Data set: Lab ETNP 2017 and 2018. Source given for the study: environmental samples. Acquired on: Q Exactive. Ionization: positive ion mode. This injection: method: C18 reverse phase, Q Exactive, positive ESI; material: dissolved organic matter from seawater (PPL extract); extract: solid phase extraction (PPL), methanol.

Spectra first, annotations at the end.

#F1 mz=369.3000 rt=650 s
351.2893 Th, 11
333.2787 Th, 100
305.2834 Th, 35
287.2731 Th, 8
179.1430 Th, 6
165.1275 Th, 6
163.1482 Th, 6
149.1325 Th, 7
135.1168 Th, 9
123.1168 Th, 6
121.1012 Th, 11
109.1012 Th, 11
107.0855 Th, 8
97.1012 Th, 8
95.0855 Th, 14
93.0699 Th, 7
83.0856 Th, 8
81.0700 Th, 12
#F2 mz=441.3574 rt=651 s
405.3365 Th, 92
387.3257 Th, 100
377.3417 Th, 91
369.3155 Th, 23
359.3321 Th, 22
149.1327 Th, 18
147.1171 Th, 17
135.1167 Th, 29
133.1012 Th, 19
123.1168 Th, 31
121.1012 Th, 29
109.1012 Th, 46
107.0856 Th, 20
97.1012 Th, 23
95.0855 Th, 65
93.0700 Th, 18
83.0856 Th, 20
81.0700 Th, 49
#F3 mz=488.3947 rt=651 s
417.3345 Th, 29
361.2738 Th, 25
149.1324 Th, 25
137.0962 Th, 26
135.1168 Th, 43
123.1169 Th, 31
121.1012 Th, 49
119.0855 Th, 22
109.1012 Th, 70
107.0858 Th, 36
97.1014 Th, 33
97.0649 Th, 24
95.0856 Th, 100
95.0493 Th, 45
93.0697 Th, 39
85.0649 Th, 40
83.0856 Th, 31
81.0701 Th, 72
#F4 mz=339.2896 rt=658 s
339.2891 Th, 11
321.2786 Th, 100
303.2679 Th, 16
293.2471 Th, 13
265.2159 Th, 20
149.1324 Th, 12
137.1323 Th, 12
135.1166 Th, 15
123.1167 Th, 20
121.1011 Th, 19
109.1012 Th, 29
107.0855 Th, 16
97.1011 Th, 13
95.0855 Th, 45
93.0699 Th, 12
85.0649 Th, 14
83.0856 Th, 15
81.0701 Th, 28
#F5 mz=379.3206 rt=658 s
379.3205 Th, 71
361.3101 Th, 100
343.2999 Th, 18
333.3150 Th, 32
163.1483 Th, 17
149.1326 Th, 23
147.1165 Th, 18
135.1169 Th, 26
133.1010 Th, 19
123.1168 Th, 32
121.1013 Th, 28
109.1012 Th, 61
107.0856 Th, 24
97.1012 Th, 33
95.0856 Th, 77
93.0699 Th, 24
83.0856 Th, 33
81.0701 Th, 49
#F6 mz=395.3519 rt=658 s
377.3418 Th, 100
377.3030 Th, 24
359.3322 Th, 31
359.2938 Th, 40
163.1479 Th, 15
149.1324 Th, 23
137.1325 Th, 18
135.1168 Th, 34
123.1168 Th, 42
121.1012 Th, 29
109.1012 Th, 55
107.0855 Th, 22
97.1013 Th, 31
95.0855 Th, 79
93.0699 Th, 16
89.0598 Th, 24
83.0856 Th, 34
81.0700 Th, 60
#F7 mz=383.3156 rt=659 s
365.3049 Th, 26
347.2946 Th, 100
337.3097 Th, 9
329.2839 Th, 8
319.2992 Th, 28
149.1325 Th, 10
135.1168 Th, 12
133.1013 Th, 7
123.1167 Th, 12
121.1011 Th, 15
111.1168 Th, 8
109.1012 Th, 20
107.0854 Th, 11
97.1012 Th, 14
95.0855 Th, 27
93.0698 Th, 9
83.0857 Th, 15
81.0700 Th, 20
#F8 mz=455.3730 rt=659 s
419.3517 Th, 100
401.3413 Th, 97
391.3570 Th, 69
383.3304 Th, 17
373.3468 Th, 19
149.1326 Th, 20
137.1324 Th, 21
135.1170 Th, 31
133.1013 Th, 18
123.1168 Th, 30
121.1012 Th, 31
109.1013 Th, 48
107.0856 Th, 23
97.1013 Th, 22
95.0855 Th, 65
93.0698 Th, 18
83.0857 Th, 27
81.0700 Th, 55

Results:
F1 (369.3000): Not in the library, but it fragments like FA 18:2 offset by +88.0524 = +C4H8O2. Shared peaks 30, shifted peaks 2. Likely C22H40O4, observed as [M+H]+. Treat the relationship as a lead only.
Peaks: m/z 81.0700 C6H9+ | m/z 83.0856 C6H11+ | m/z 93.0699 C7H9+ | m/z 95.0855 C7H11+ | m/z 97.1012 C7H13+ | m/z 107.0855 C8H11+ | m/z 109.1012 C8H13+ | m/z 121.1012 C9H13+ | m/z 123.1168 C9H15+ | m/z 135.1168 C10H15+ | m/z 149.1325 C11H17+ | m/z 163.1482 C12H19+ | m/z 165.1275 C11H17O+ | m/z 179.1430 C12H19O+ | m/z 333.2787 C22H37O2+ (2 H2O lost) | m/z 351.2893 C22H39O3+ (H2O lost)
F2 (441.3574): C26H49O5+; most likely C26H48O5 as [M+H]+. No structure assigned.
Peaks: m/z 81.0700 C6H9+ | m/z 83.0856 C6H11+ | m/z 93.0700 C7H9+ | m/z 95.0855 C7H11+ | m/z 97.1012 C7H13+ | m/z 107.0856 C8H11+ | m/z 109.1012 C8H13+ | m/z 121.1012 C9H13+ | m/z 123.1168 C9H15+ | m/z 133.1012 C10H13+ | m/z 135.1167 C10H15+ | m/z 147.1171 C11H15+ | m/z 149.1327 C11H17+ | m/z 359.3321 C25H43O+ (CH6O4 lost) | m/z 369.3155 C26H41O+ (H8O4 lost) | m/z 377.3417 C25H45O2+ (CH2O2 + H2O lost) | m/z 387.3257 C26H43O2+ (3 H2O lost) | m/z 405.3365 C26H45O3+ (2 H2O lost)
F3 (488.3947): C27H54NO6+; most likely C27H50O6 as [M+NH4]+. No structure assigned. (p = 0.95).
Peaks: m/z 81.0701 C6H9+ | m/z 83.0856 C6H11+ | m/z 85.0649 C5H9O+ | m/z 93.0697 C7H9+ | m/z 95.0493 C6H7O+ | m/z 95.0856 C7H11+ | m/z 97.0649 C6H9O+ | m/z 97.1014 C7H13+ | m/z 107.0858 C8H11+ | m/z 109.1012 C8H13+ | m/z 119.0855 C9H11+ | m/z 121.1012 C9H13+ | m/z 123.1169 C9H15+ | m/z 135.1168 C10H15+ | m/z 137.0962 C9H13O+ | m/z 149.1324 C11H17+
F4 (339.2896): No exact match. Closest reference: FA 18:2;O ([M+H]+ 297.2424), shifted by +42.0470 (+C3H6). (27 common, 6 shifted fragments) That gives C21H38O3 ([M+H]+). Probably C3H6 more (longer chain); the site is not known. The formula is firmer than the structure.
Peaks: m/z 81.0701 C6H9+ | m/z 83.0856 C6H11+ | m/z 93.0699 C7H9+ | m/z 95.0855 C7H11+ | m/z 97.1011 C7H13+ | m/z 107.0855 C8H11+ | m/z 109.1012 C8H13+ | m/z 121.1011 C9H13+ | m/z 123.1167 C9H15+ | m/z 135.1166 C10H15+ | m/z 137.1323 C10H17+ | m/z 149.1324 C11H17+ | m/z 265.2159 C17H29O2+ (C4H10O lost) | m/z 303.2679 C21H35O+ (2 H2O lost) | m/z 321.2786 C21H37O2+ (H2O lost) | m/z 339.2891 C21H39O3+ precursor
F5 (379.3206): Level 3: related to FA 20:2, with +C4H6O (+70.0419 Da). (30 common, 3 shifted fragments) Likely C24H42O3, observed as [M+H]+. Treat the relationship as a lead only.
Peaks: m/z 81.0701 C6H9+ | m/z 83.0856 C6H11+ | m/z 93.0699 C7H9+ | m/z 95.0856 C7H11+ | m/z 97.1012 C7H13+ | m/z 107.0856 C8H11+ | m/z 109.1012 C8H13+ | m/z 121.1013 C9H13+ | m/z 123.1168 C9H15+ | m/z 133.1010 C10H13+ | m/z 135.1169 C10H15+ | m/z 147.1165 C11H15+ | m/z 149.1326 C11H17+ | m/z 163.1483 C12H19+ | m/z 343.2999 C24H39O+ (2 H2O lost) | m/z 361.3101 C24H41O2+ (H2O lost) | m/z 379.3205 C24H43O3+ precursor
F6 (395.3519): The ion is C25H47O3+.
Peaks: m/z 81.0700 C6H9+ | m/z 83.0856 C6H11+ | m/z 93.0699 C7H9+ | m/z 95.0855 C7H11+ | m/z 97.1013 C7H13+ | m/z 107.0855 C8H11+ | m/z 109.1012 C8H13+ | m/z 121.1012 C9H13+ | m/z 123.1168 C9H15+ | m/z 135.1168 C10H15+ | m/z 137.1325 C10H17+ | m/z 149.1324 C11H17+ | m/z 163.1479 C12H19+ | m/z 359.3322 C25H43O+ (2 H2O lost) | m/z 377.3418 C25H45O2+ (H2O lost)
F7 (383.3156): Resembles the [M+H]+ spectrum of Nephromopsic acid (CCCCCCCCCCCCCC1OC(=O)C(C)C1C(=O)O, m/z 327.2530); the precursor differs by +C4H8. (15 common, 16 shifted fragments) Likely C23H42O4, observed as [M+H]+. The formula is firmer than the structure.
Peaks: m/z 81.0700 C6H9+ | m/z 83.0857 C6H11+ | m/z 93.0698 C7H9+ | m/z 95.0855 C7H11+ | m/z 97.1012 C7H13+ | m/z 107.0854 C8H11+ | m/z 109.1012 C8H13+ | m/z 111.1168 C8H15+ | m/z 121.1011 C9H13+ | m/z 123.1167 C9H15+ | m/z 133.1013 C10H13+ | m/z 135.1168 C10H15+ | m/z 149.1325 C11H17+ | m/z 319.2992 C22H39O+ (CH2O2 + H2O lost) | m/z 329.2839 C23H37O+ (3 H2O lost) | m/z 337.3097 C22H41O2+ (CH2O2 lost) | m/z 347.2946 C23H39O2+ (2 H2O lost) | m/z 365.3049 C23H41O3+ (H2O lost)
F8 (455.3730): Ion formula probably C27H51O5+.
Peaks: m/z 81.0700 C6H9+ | m/z 83.0857 C6H11+ | m/z 93.0698 C7H9+ | m/z 95.0855 C7H11+ | m/z 97.1013 C7H13+ | m/z 107.0856 C8H11+ | m/z 109.1013 C8H13+ | m/z 121.1012 C9H13+ | m/z 123.1168 C9H15+ | m/z 133.1013 C10H13+ | m/z 135.1170 C10H15+ | m/z 137.1324 C10H17+ | m/z 149.1326 C11H17+ | m/z 373.3468 C26H45O+ (CH6O4 lost) | m/z 383.3304 C27H43O+ (H8O4 lost) | m/z 391.3570 C26H47O2+ (CH2O2 + H2O lost) | m/z 401.3413 C27H45O2+ (3 H2O lost) | m/z 419.3517 C27H47O3+ (2 H2O lost)
